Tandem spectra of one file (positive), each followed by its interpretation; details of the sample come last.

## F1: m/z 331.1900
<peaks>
> 81.0702 / 111 <C6H9+>
> 95.0857 / 75 <C7H11+>
> 123.0806 / 81 <C8H11O+>
> 124.0397 / 86
> 145.1011 / 93 <C11H13+ (loss of C9H14O4)>
> 147.1176 / 110 <C11H15+ (loss of C9H12O4)>
> 149.0964 / 242 <C10H13O+ (loss of C10H14O3)>
> 175.1121 / 113 <C12H15O+ (loss of C8H12O3)>
> 203.1070 / 136 <C13H15O2+ (loss of C7H12O2)>
> 253.1971 / 91
> 267.1758 / 114 <C19H23O+ (loss of CH2O2 + H2O)>
> 271.2058 / 125
> 285.1836 / 147
> 331.1900 / 999 <precursor>
</peaks>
The ion is C20H27O4+. Estimated probability 0.99. RT = 367 s

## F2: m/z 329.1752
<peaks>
> 95.0857 / 336 <C7H11+>
> 109.1016 / 278 <C8H13+>
> 121.1009 / 280 <C9H13+>
> 123.1163 / 277 <C9H15+>
> 131.0858 / 226 <C10H11+ (loss of C10H14O4)>
> 133.1009 / 433 <C10H13+ (loss of C10H12O4)>
> 137.0965 / 238 <C9H13O+ (loss of C11H12O3)>
> 145.1016 / 238 <C11H13+ (loss of C9H12O4)>
> 203.1064 / 397 <C13H15O2+ (loss of C7H10O2)>
> 253.1952 / 291
> 267.1744 / 293 <C19H23O+ (loss of CH2O3)>
> 285.1851 / 999 <C19H25O2+ (loss of CO2)>
> 299.2007 / 462
> 313.1812 / 461
</peaks>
The ion is C20H25O4+. Possibly formed in the source. Estimated probability 0.99. RT = 335 s

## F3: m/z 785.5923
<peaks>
> 135.1168 / 53 <C10H15+>
> 149.1329 / 41 <C11H17+>
> 161.1327 / 45 <C12H17+>
> 175.1484 / 52 <C13H19+>
> 195.1378 / 52 <C12H19O2+>
> 215.1797 / 76 <C16H23+>
> 221.1539 / 53 <C14H21O2+>
> 229.1955 / 42 <C17H25+>
> 243.2108 / 44 <C18H27+>
> 247.1694 / 45 <C16H23O2+>
> 321.2576 / 55 <C24H33+>
> 339.2690 / 135 <C24H35O+>
> 357.2793 / 999 <C24H37O2+>
> 358.2828 / 119
</peaks>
The ion is C48H81O8+. Class: Steroids and steroid derivatives. Estimated probability 1.00. RT = 346 s.
Chance of each structure for C24H40O4 [2M+H]+: Deoxycholic acid, CC(CCC(=O)O)C1CCC2C3CCC4CC(O)CCC4(C)C3CC(O)C12C 0.30 | ChenoDeoxyCholic acid, CC(CCC(=O)O)C1CCC2C3C(O)CC4CC(O)CCC4(C)C3CCC12C 0.13 | Hyodeoxycholic acid, CC(CCC(=O)O)C1CCC2C3CC(O)C4CC(O)CCC4(C)C3CCC12C 0.05 | CC(CCC(=O)O)C1CCC2C3CCC4CC(O)CCC4(C)C3C(O)CC12C 0.04 | 1beta,3alpha-Dihydroxy-5beta-cholan-24-oic Acid, CC(CCC(=O)O)C1CCC2C3CCC4CC(O)CC(O)C4(C)C3CCC12C 0.03 | something else 0.45

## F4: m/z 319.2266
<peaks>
> 81.0703 / 705 <C6H9+>
> 93.0699 / 316 <C7H9+>
> 95.0855 / 686 <C7H11+>
> 107.0858 / 351 <C8H11+>
> 109.0648 / 295 <C7H9O+>
> 109.1015 / 654 <C8H13+>
> 121.1015 / 999 <C9H13+ (loss of C11H18O3)>
> 133.1014 / 614 <C10H13+ (loss of C10H18O3)>
> 173.1340 / 323
> 227.1792 / 331 <C17H23+ (loss of C3H8O3)>
> 273.1853 / 986 <C18H25O2+ (loss of C2H6O)>
> 273.2217 / 841 <C19H29O+ (loss of CH2O2)>
> 301.2158 / 374 <C20H29O2+ (loss of H2O)>
> 319.2279 / 919 <precursor>
</peaks>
The ion is C20H31O3+. Estimated probability 1.00. RT = 335 s

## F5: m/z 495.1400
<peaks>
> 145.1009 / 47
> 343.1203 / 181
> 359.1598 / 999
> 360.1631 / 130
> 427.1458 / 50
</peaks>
No confident match or formula. RT = 364 s

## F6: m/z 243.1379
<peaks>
> 75.0266 / 60
> 81.0703 / 81 <C6H9+ (loss of C10H10O2)>
> 91.0543 / 82 <C7H7+ (loss of C9H12O2)>
> 95.0854 / 90 <C7H11+ (loss of C9H8O2)>
> 105.0340 / 74 <C7H5O+ (loss of C9H14O)>
> 105.0703 / 69 <C8H9+ (loss of C8H10O2)>
> 163.0755 / 70 <C10H11O2+ (loss of C6H8)>
> 173.1322 / 99 <C13H17+ (loss of C3H2O2)>
> 187.1129 / 62 <C13H15O+ (loss of C3H4O)>
> 197.1326 / 114 <C15H17+ (loss of CH2O2)>
> 199.1120 / 246 <C14H15O+ (loss of C2H4O)>
> 215.1433 / 354 <C15H19O+ (loss of CO)>
> 225.1285 / 114 <C16H17O+ (loss of H2O)>
> 243.1385 / 999 <precursor>
</peaks>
The ion is C16H19O2+. Estimated probability 1.00. RT = 353 s

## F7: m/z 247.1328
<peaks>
> 99.0441 / 514 <C5H7O2+ (loss of C10H12O)>
> 101.0596 / 155 <C5H9O2+ (loss of C10H10O)>
> 119.0857 / 205 <C9H11+ (loss of C6H8O3)>
> 124.0872 / 181
> 133.0649 / 150 <C9H9O+ (loss of C6H10O2)>
> 145.0649 / 200 <C10H9O+ (loss of C5H10O2)>
> 159.1172 / 317 <C12H15+ (loss of C3H4O3)>
> 169.1015 / 192 <C13H13+ (loss of C2H6O3)>
> 183.1171 / 162 <C14H15+ (loss of CH2O2 + H2O)>
> 185.0962 / 266 <C13H13O+ (loss of C2H6O2)>
> 187.1119 / 707 <C13H15O+ (loss of C2H4O2)>
> 201.1275 / 517 <C14H17O+ (loss of CH2O2)>
> 229.1226 / 999 <C15H17O2+ (loss of H2O)>
> 247.1331 / 553 <precursor>
</peaks>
The ion is C15H19O3+. Estimated probability 1.00. RT = 337 s

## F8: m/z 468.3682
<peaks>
> 95.0858 / 72 <C7H11+>
> 107.0858 / 103 <C8H11+>
> 133.1011 / 74 <C10H13+>
> 135.1169 / 74 <C10H15+>
> 145.1012 / 88 <C11H13+>
> 159.1178 / 83 <C12H15+>
> 161.1332 / 65 <C12H17+>
> 173.1321 / 81 <C13H17+>
> 213.1639 / 92 <C16H21+>
> 303.2316 / 56
> 379.3007 / 70 <C27H39O+ (loss of H11NO4)>
> 397.3102 / 999 <C27H41O2+ (loss of H9NO3)>
> 398.3121 / 99
> 415.3223 / 358 <C27H43O3+ (loss of 2 H2O + NH3)>
</peaks>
[M+NH4]+ of C27H46O5. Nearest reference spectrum trihydroxycholestanoic acid, CC(CCCC(C)C1CCC2C3C(O)CC4CC(O)CCC4(C)C3CC(O)C12C)C(=O)O; the fit is partial, so an isomer is as likely. Belongs to Lipids and lipid-like molecules / Steroids and steroid derivatives. RT = 349 s

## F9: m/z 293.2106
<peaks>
> 67.0547 / 239 <C5H7+>
> 81.0700 / 385 <C6H9+>
> 93.0702 / 227 <C7H9+>
> 95.0494 / 451 <C6H7O+ (loss of C12H22O2)>
> 95.0857 / 500 <C7H11+ (loss of C11H18O3)>
> 107.0856 / 222 <C8H11+ (loss of C10H18O3)>
> 121.1012 / 249 <C9H13+ (loss of C9H16O3)>
> 137.0974 / 182
> 149.0960 / 225 <C10H13O+ (loss of C8H16O2)>
> 151.1121 / 631 <C10H15O+ (loss of C8H14O2)>
> 163.1117 / 240 <C11H15O+ (loss of C7H14O2)>
> 168.1018 / 234
> 275.2003 / 339 <C18H27O2+ (loss of H2O)>
> 293.2113 / 999 <precursor>
</peaks>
The ion is C18H29O3+. Estimated probability 1.00. RT = 348 s

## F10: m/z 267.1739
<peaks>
> 81.0701 / 42 <C6H9+ (loss of C13H14O)>
> 95.0858 / 42 <C7H11+ (loss of C12H12O)>
> 143.0870 / 54
> 155.0856 / 56 <C12H11+ (loss of C7H12O)>
> 183.0818 / 40
> 197.0958 / 58 <C14H13O+ (loss of C5H10)>
> 197.1329 / 128 <C15H17+ (loss of C4H6O)>
> 207.1170 / 138 <C16H15+ (loss of C3H8O)>
> 224.1222 / 218
> 225.1278 / 999 <C16H17O+ (loss of C3H6)>
> 226.1323 / 49
> 267.1744 / 829 <precursor>
</peaks>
The ion is C19H23O+. Estimated probability 1.00. RT = 348 s

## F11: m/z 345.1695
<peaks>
> 107.0858 / 19 <C8H11+>
> 116.9149 / 17
> 177.0546 / 193 <C10H9O3+ (loss of C10H16O2)>
> 187.1111 / 24 <C13H15O+ (loss of C7H10O4)>
> 217.0866 / 232 <C13H13O3+ (loss of C7H12O2)>
> 229.0860 / 31 <C14H13O3+ (loss of C6H12O2)>
> 243.1024 / 24 <C15H15O3+ (loss of C5H10O2)>
> 257.1527 / 33
> 267.1733 / 34
> 299.1632 / 21
> 303.1949 / 26
> 345.1696 / 999 <precursor>
</peaks>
Ion C20H25O5+, likely [M+H]+ of C20H24O5; structure open. Class: Prenol lipids. Estimated probability 0.96. RT = 334 s

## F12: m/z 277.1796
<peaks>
> 67.0546 / 110 <C5H7+>
> 79.0546 / 102 <C6H7+ (loss of C11H18O3)>
> 81.0702 / 246 <C6H9+ (loss of C11H16O3)>
> 93.0703 / 207 <C7H9+ (loss of C10H16O3)>
> 95.0857 / 117 <C7H11+ (loss of C10H14O3)>
> 107.0858 / 136 <C8H11+ (loss of C9H14O3)>
> 109.1015 / 103 <C8H13+ (loss of C9H12O3)>
> 111.0443 / 107 <C6H7O2+ (loss of C11H18O)>
> 121.1013 / 280 <C9H13+ (loss of C8H12O3)>
> 135.1172 / 209 <C10H15+ (loss of C7H10O3)>
> 137.0599 / 999 <C8H9O2+ (loss of C9H16O)>
> 147.1169 / 125 <C11H15+ (loss of C6H10O3)>
> 231.1744 / 110 <C16H23O+ (loss of CH2O2)>
> 277.1798 / 212 <precursor>
</peaks>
The ion is C17H25O3+. Estimated probability 1.00. RT = 350 s

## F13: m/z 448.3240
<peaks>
> 75.0266 / 999 <C3H7S+>
> 92.0530 / 302 <C3H10NS+>
> 95.0860 / 112 <C7H11+>
> 121.1016 / 55 <C9H13+>
> 135.1174 / 130 <C10H15+>
> 161.1329 / 101 <C12H17+>
> 174.0953 / 136 <C8H16NOS+>
> 201.1648 / 59 <C15H21+>
> 211.1492 / 61 <C16H19+>
> 321.2582 / 131 <C24H33+ (loss of C3H13NO2S)>
> 339.2698 / 200 <C24H35O+ (loss of C3H11NOS)>
> 430.3149 / 770 <C27H44NOS+ (loss of H2O)>
> 431.3193 / 126
> 448.3229 / 246 <precursor>
</peaks>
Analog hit: Met-CDCA | CSCCC(NC(=O)CCC(C)C1CCC2C3C(O)CC4CC(O)CCC4(C)C3CCC12C)C(=O)O | [M+H-H2O]+ | delta -58.0055 | -C2H2O2. Ion formula C27H46NO2S+. The formula is firmer than the structure. RT = 356 s

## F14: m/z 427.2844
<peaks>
> 81.0699 / 33 <C6H9+>
> 95.0855 / 41 <C7H11+>
> 107.0856 / 36 <C8H11+>
> 109.1012 / 31 <C8H13+>
> 119.0855 / 28 <C9H11+>
> 121.1013 / 25 <C9H13+>
> 135.1167 / 38 <C10H15+>
> 141.0544 / 37 <C7H9O3+>
> 147.1168 / 24 <C11H15+>
> 149.0963 / 431 <C10H13O+>
> 159.1170 / 28 <C12H15+>
> 161.1325 / 34 <C12H17+>
> 179.0703 / 24 <C10H11O3+>
> 427.2840 / 999 <precursor>
</peaks>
Ion formula probably C27H39O4+. Estimated probability 0.73. RT = 358 s

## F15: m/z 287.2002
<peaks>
> 60.0449 / 50
> 85.0650 / 42 <C5H9O+>
> 131.0855 / 47 <C10H11+ (loss of C9H16O2)>
> 149.0960 / 55 <C10H13O+ (loss of C9H14O)>
> 171.0806 / 437 <C12H11O+ (loss of C7H16O)>
> 187.1115 / 50 <C13H15O+ (loss of C6H12O)>
> 213.1277 / 634 <C15H17O+ (loss of C4H10O)>
> 214.1319 / 49
> 226.1356 / 54
> 227.1433 / 494 <C16H19O+ (loss of C3H8O)>
> 228.1462 / 42
> 269.1902 / 254 <C19H25O+ (loss of H2O)>
> 270.2791 / 48
> 287.2005 / 999 <precursor>
</peaks>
The ion is C19H27O2+. Estimated probability 1.00. RT = 343 s

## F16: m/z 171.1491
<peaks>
> 55.0548 / 67 <C4H7+ (loss of C5H12N2O)>
> 72.0448 / 635 <C3H6NO+ (loss of C6H13N)>
> 83.0859 / 185 <C6H11+ (loss of C3H8N2O)>
> 88.9527 / 295
> 89.0711 / 948 <C3H9N2O+ (loss of C6H10)>
> 100.1119 / 68 <C6H14N+ (loss of C3H5NO)>
> 106.9632 / 49
> 116.9720 / 46
> 129.0693 / 58
> 130.9666 / 171
> 143.0860 / 126
> 147.9693 / 45
> 148.9771 / 382
> 171.1495 / 999 <precursor>
</peaks>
The ion is C9H19N2O+. Estimated probability 0.96. RT = 360 s.
Chance of each structure for C9H18N2O [M+H]+: 3-Cyclohexyl-1,1-dimethylurea, CN(C)C(=O)NC1CCCCC1 0.37 | something else 0.63

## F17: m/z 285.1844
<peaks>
> 81.0700 / 72 <C6H9+>
> 85.0650 / 999 <C5H9O+>
> 95.0856 / 89 <C7H11+ (loss of C12H14O2)>
> 107.0858 / 85 <C8H11+ (loss of C11H14O2)>
> 109.1014 / 75 <C8H13+ (loss of C11H12O2)>
> 131.0859 / 63 <C10H11+ (loss of C9H14O2)>
> 147.1172 / 69 <C11H15+ (loss of C8H10O2)>
> 157.1018 / 81 <C12H13+ (loss of C7H12O2)>
> 171.1171 / 104 <C13H15+ (loss of C6H10O2)>
> 197.1325 / 189 <C15H17+ (loss of C4H8O2)>
> 225.1280 / 570 <C16H17O+ (loss of C3H8O)>
> 239.1808 / 94 <C18H23+ (loss of CH2O2)>
> 267.1747 / 321 <C19H23O+ (loss of H2O)>
> 285.1851 / 465 <precursor>
</peaks>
The ion is C19H25O2+. Estimated probability 1.00. RT = 349 s

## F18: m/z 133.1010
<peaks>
> 89.0020 / 82
> 91.0544 / 201 <C7H7+ (loss of C3H6)>
> 93.0701 / 33 <C7H9+ (loss of C3H4)>
> 98.0074 / 60
> 105.0700 / 490 <C8H9+ (loss of C2H4)>
> 117.0699 / 35 <C9H9+ (loss of CH4)>
> 118.0780 / 42
> 133.1013 / 999 <precursor>
</peaks>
The ion is C10H13+. Estimated probability 1.00. RT = 348 s

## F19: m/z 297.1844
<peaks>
> 81.0701 / 126 <C6H9+>
> 93.0699 / 120 <C7H9+>
> 95.0856 / 172 <C7H11+>
> 107.0857 / 113 <C8H11+ (loss of C12H14O2)>
> 109.1010 / 95 <C8H13+ (loss of C12H12O2)>
> 121.1013 / 100 <C9H13+ (loss of C11H12O2)>
> 145.1013 / 518 <C11H13+ (loss of C9H12O2)>
> 157.1011 / 114 <C12H13+ (loss of C8H12O2)>
> 195.1169 / 362 <C15H15+ (loss of C5H10O2)>
> 209.1326 / 175 <C16H17+ (loss of C4H8O2)>
> 236.1563 / 168 <C18H20+•>
> 251.1795 / 751 <C19H23+ (loss of CH2O2)>
> 282.1609 / 135 <C19H22O2+•>
> 297.1859 / 999 <precursor>
</peaks>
The ion is C20H25O2+. Class: Prenol lipids. Estimated probability 1.00. RT = 344 s

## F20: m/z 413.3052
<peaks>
> 69.0704 / 198 <C5H9+>
> 71.0861 / 181 <C5H11+>
> 81.0703 / 322 <C6H9+>
> 83.0857 / 277 <C6H11+>
> 93.0700 / 249 <C7H9+>
> 95.0857 / 402 <C7H11+>
> 107.0859 / 257 <C8H11+>
> 109.1015 / 193 <C8H13+>
> 145.1015 / 176 <C11H13+>
> 209.1331 / 327 <C16H17+>
> 211.1700 / 180 <C13H23O2+>
> 223.1485 / 339 <C17H19+ (loss of C10H22O3)>
> 395.2951 / 320 <C27H39O2+ (loss of H2O)>
> 413.3065 / 999 <precursor>
</peaks>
The ion is C27H41O3+. Estimated probability 1.00. RT = 357 s

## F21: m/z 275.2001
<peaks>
> 81.0702 / 179 <C6H9+ (loss of C12H18O2)>
> 93.0701 / 147 <C7H9+ (loss of C11H18O2)>
> 95.0856 / 239 <C7H11+ (loss of C11H16O2)>
> 107.0856 / 155 <C8H11+ (loss of C10H16O2)>
> 109.1014 / 189 <C8H13+ (loss of C10H14O2)>
> 119.0856 / 161 <C9H11+ (loss of C9H16O2)>
> 121.1013 / 182 <C9H13+ (loss of C9H14O2)>
> 133.1012 / 214 <C10H13+ (loss of C8H14O2)>
> 135.1169 / 178 <C10H15+ (loss of C8H12O2)>
> 147.1170 / 279 <C11H15+ (loss of C7H12O2)>
> 161.1326 / 198 <C12H17+ (loss of C6H10O2)>
> 215.1798 / 146 <C16H23+ (loss of C2H4O2)>
> 257.1902 / 199 <C18H25O+ (loss of H2O)>
> 275.2005 / 999 <precursor>
</peaks>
The ion is C18H27O2+. Estimated probability 1.00. RT = 345 s

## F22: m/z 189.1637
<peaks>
> 67.0546 / 24 <C5H7+ (loss of C9H14)>
> 81.0701 / 178 <C6H9+ (loss of C8H12)>
> 91.0543 / 41 <C7H7+ (loss of C7H14)>
> 93.0700 / 129 <C7H9+ (loss of C7H12)>
> 95.0856 / 270 <C7H11+ (loss of C7H10)>
> 105.0701 / 95 <C8H9+ (loss of C6H12)>
> 107.0856 / 173 <C8H11+ (loss of C6H10)>
> 109.1013 / 86 <C8H13+ (loss of C6H8)>
> 119.0857 / 138 <C9H11+ (loss of C5H10)>
> 121.1012 / 34 <C9H13+ (loss of C5H8)>
> 133.1013 / 267 <C10H13+ (loss of C4H8)>
> 147.1170 / 161 <C11H15+ (loss of C3H6)>
> 161.1326 / 89 <C12H17+ (loss of C2H4)>
> 189.1639 / 999 <precursor>
</peaks>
The ion is C14H21+. Estimated probability 1.00. RT = 345 s

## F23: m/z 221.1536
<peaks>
> 81.0701 / 142 <C6H9+ (loss of C8H12O2)>
> 93.0700 / 175 <C7H9+ (loss of C7H12O2)>
> 95.0856 / 84 <C7H11+ (loss of C7H10O2)>
> 105.0701 / 190 <C8H9+ (loss of C6H12O2)>
> 107.0857 / 361 <C8H11+ (loss of C6H10O2)>
> 119.0857 / 183 <C9H11+ (loss of C5H10O2)>
> 133.1015 / 120 <C10H13+ (loss of C4H8O2)>
> 159.1171 / 184 <C12H15+ (loss of C2H6O2)>
> 161.1327 / 999 <C12H17+ (loss of C2H4O2)>
> 165.0912 / 99 <C10H13O2+ (loss of C4H8)>
> 175.1483 / 168 <C13H19+ (loss of CH2O2)>
> 185.1326 / 168 <C14H17+ (loss of 2 H2O)>
> 203.1435 / 315 <C14H19O+ (loss of H2O)>
> 221.1540 / 699 <precursor>
</peaks>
Ion C14H21O2+, likely [M+H]+ of C14H20O2; structure open. Estimated probability 0.86. RT = 344 s

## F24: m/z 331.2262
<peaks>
> 123.1169 / 270 <C9H15+>
> 147.1176 / 128 <C11H15+ (loss of C10H16O3)>
> 161.0600 / 110 <C10H9O2+ (loss of C11H22O)>
> 175.1119 / 212 <C12H15O+ (loss of C9H16O2)>
> 197.1327 / 283 <C15H17+ (loss of C6H14O3)>
> 203.1069 / 231 <C13H15O2+ (loss of C8H16O)>
> 211.1481 / 134 <C16H19+ (loss of C5H12O3)>
> 215.1439 / 282 <C15H19O+ (loss of C6H12O2)>
> 243.2105 / 133 <C18H27+ (loss of C3H4O3)>
> 253.1950 / 835 <C19H25+ (loss of C2H6O3)>
> 271.2052 / 999 <C19H27O+ (loss of C2H4O2)>
> 285.1844 / 450 <C19H25O2+ (loss of C2H6O)>
> 313.1805 / 203
> 331.2275 / 875 <precursor>
</peaks>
Ion C21H31O3+, likely [M+H]+ of C21H30O3; structure open. Class: Prenol lipids. Estimated probability 0.79. RT = 347 s.
Chance of each structure for C21H30O3 [M+H]+: COC(=O)C1(C)CCCC2(C)C3CC4C(=O)CC3(C=C4C)CCC12 0.08 | 15-Oxo-kaur-16-en-19-oic acid methyl ester, C=C1C(=O)C23CCC4C(C)(C(=O)OC)CCCC4(C)C2CCC1C3 0.04 | something else 0.88

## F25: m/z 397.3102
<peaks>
> 81.0702 / 126 <C6H9+>
> 95.0856 / 128 <C7H11+>
> 105.0699 / 131 <C8H9+>
> 107.0857 / 111 <C8H11+>
> 109.1013 / 101 <C8H13+>
> 145.1013 / 147 <C11H13+>
> 147.1169 / 59 <C11H15+>
> 149.1330 / 52 <C11H17+>
> 159.1169 / 140 <C12H15+>
> 161.1331 / 98 <C12H17+>
> 201.1649 / 55 <C15H21+ (loss of C12H20O2)>
> 213.1640 / 55 <C16H21+ (loss of C11H20O2)>
> 215.1802 / 122 <C16H23+ (loss of C11H18O2)>
> 397.3106 / 999 <precursor>
</peaks>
The ion is C27H41O2+. Class: Steroids and steroid derivatives. Estimated probability 1.00. RT = 351 s

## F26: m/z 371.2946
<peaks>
> 81.0704 / 324 <C6H9+>
> 95.0854 / 380 <C7H11+>
> 107.0857 / 224 <C8H11+>
> 109.1014 / 355 <C8H13+>
> 115.0756 / 312 <C6H11O2+>
> 119.0859 / 260 <C9H11+>
> 121.1012 / 303 <C9H13+>
> 133.1015 / 262 <C10H13+>
> 135.1168 / 350 <C10H15+>
> 147.1169 / 298 <C11H15+>
> 149.1329 / 351 <C11H17+>
> 161.1327 / 615 <C12H17+>
> 175.1483 / 231 <C13H19+ (loss of C12H20O2)>
> 371.2960 / 999 <precursor>
</peaks>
The ion is C25H39O2+. Class: Steroids and steroid derivatives. Estimated probability 1.00. RT = 361 s

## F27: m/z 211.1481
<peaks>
> 81.0703 / 46 <C6H9+ (loss of C10H10)>
> 83.0856 / 54 <C6H11+ (loss of C10H8)>
> 88.9529 / 155
> 109.0646 / 41
> 128.9511 / 162
> 146.9613 / 55
> 155.0857 / 999 <C12H11+ (loss of C4H8)>
> 156.0885 / 69
> 169.1016 / 170 <C13H13+ (loss of C3H6)>
> 183.1162 / 72 <C14H15+ (loss of C2H4)>
> 211.1487 / 345 <precursor>
</peaks>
The ion is C16H19+. Estimated probability 0.98. RT = 341 s

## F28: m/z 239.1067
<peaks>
> 89.0598 / 33
> 91.9116 / 44
> 95.0858 / 29
> 115.0540 / 247 <C9H7+ (loss of C7H8O2)>
> 161.0599 / 132 <C10H9O2+ (loss of C6H6)>
> 179.0852 / 52 <C14H11+ (loss of C2H4O2)>
> 183.1170 / 46 <C14H15+ (loss of C2O2)>
> 197.1320 / 42
> 211.1120 / 105 <C15H15O+ (loss of CO)>
> 239.1069 / 999 <precursor>
</peaks>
The ion is C16H15O2+. Estimated probability 1.00. RT = 338 s

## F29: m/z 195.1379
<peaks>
> 81.0701 / 555 <C6H9+ (loss of C6H10O2)>
> 93.0700 / 282 <C7H9+ (loss of C5H10O2)>
> 95.0856 / 174 <C7H11+ (loss of C5H8O2)>
> 107.0856 / 192 <C8H11+ (loss of C4H8O2)>
> 113.9638 / 98
> 121.1013 / 66 <C9H13+ (loss of C3H6O2)>
> 133.1012 / 105 <C10H13+ (loss of C2H6O2)>
> 135.0442 / 96
> 135.1169 / 999 <C10H15+ (loss of C2H4O2)>
> 136.1203 / 68
> 149.1327 / 142 <C11H17+ (loss of CH2O2)>
> 159.1170 / 132 <C12H15+ (loss of 2 H2O)>
> 177.1276 / 285 <C12H17O+ (loss of H2O)>
> 195.1381 / 163 <precursor>
</peaks>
Ion C12H19O2+, likely [M+H]+ of C12H18O2; structure open. Class: Lactones. Estimated probability 0.96. RT = 344 s

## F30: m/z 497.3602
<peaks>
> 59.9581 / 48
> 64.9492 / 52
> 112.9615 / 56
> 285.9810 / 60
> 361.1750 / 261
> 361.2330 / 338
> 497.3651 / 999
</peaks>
No confident match or formula. RT = 357 s

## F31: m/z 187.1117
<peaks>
> 83.0857 / 15 <C6H11+ (loss of C7H4O)>
> 88.0218 / 59
> 115.0543 / 11 <C9H7+ (loss of C4H8O)>
> 117.0700 / 270 <C9H9+ (loss of C4H6O)>
> 131.0858 / 42 <C10H11+ (loss of C3H4O)>
> 145.0651 / 157 <C10H9O+ (loss of C3H6)>
> 145.1010 / 52 <C11H13+ (loss of C2H2O)>
> 159.1170 / 116 <C12H15+ (loss of CO)>
> 172.0880 / 46 <C12H12O+•>
> 187.1119 / 999 <precursor>
</peaks>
The ion is C13H15O+. Estimated probability 1.00. RT = 363 s

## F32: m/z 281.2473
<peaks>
> 57.0704 / 587 <C4H9+>
> 67.0547 / 582 <C5H7+>
> 69.0702 / 876 <C5H9+>
> 71.0858 / 673 <C5H11+>
> 81.0702 / 999 <C6H9+>
> 83.0857 / 567 <C6H11+ (loss of C12H22O2)>
> 85.1012 / 294 <C6H13+ (loss of C12H20O2)>
> 93.0702 / 267 <C7H9+ (loss of C11H24O2)>
> 95.0857 / 959 <C7H11+ (loss of C11H22O2)>
> 97.1013 / 484 <C7H13+ (loss of C11H20O2)>
> 109.1013 / 719 <C8H13+ (loss of C10H20O2)>
> 123.1170 / 378 <C9H15+ (loss of C9H18O2)>
> 133.1012 / 346 <C10H13+ (loss of C8H20O2)>
> 155.1434 / 265 <C10H19O+ (loss of C8H14O)>
</peaks>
The ion is C18H33O2+. Class: Fatty Acyls. Estimated probability 1.00. RT = 358 s

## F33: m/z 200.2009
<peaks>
> 57.0703 / 75 <C4H9+ (loss of C8H17NO)>
> 61.9552 / 37
> 64.9778 / 65
> 74.0969 / 497 <C4H12N+ (loss of C8H14O)>
> 88.0759 / 106 <C4H10NO+ (loss of C8H16)>
> 90.9768 / 252
> 100.0757 / 207 <C5H10NO+ (loss of C7H16)>
> 102.0915 / 62 <C5H12NO+ (loss of C7H14)>
> 116.1074 / 64 <C6H14NO+ (loss of C6H12)>
> 117.9594 / 392
> 135.9701 / 99
> 158.1539 / 171 <C9H20NO+ (loss of C3H6)>
> 192.1722 / 49
> 200.2010 / 999 <precursor>
</peaks>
Ion C12H26NO+, likely [M+H]+ of C12H25NO; structure open. Estimated probability 0.96. RT = 360 s.
Chance of each structure for C12H25NO [M+H]+: N,N-diethyloctanamide, CCCCCCCC(=O)N(CC)CC 0.34 | N-methyl-N-propyloctanamide, CCCCCCCC(=O)N(C)CCC 0.08 | Dodecanamide, CCCCCCCCCCCC(N)=O 0.03 | something else 0.55

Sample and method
Source: Rattus norvegicus
MS platform: Q Exactive
Study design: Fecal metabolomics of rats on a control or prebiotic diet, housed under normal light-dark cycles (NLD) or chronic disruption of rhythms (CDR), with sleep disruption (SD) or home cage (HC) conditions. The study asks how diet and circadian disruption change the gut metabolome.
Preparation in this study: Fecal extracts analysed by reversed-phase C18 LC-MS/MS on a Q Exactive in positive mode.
Material: feces
Treatment: prebiotic diet
Setting: normal light-dark cycle
Title: ONR Primary - Rat - fecal
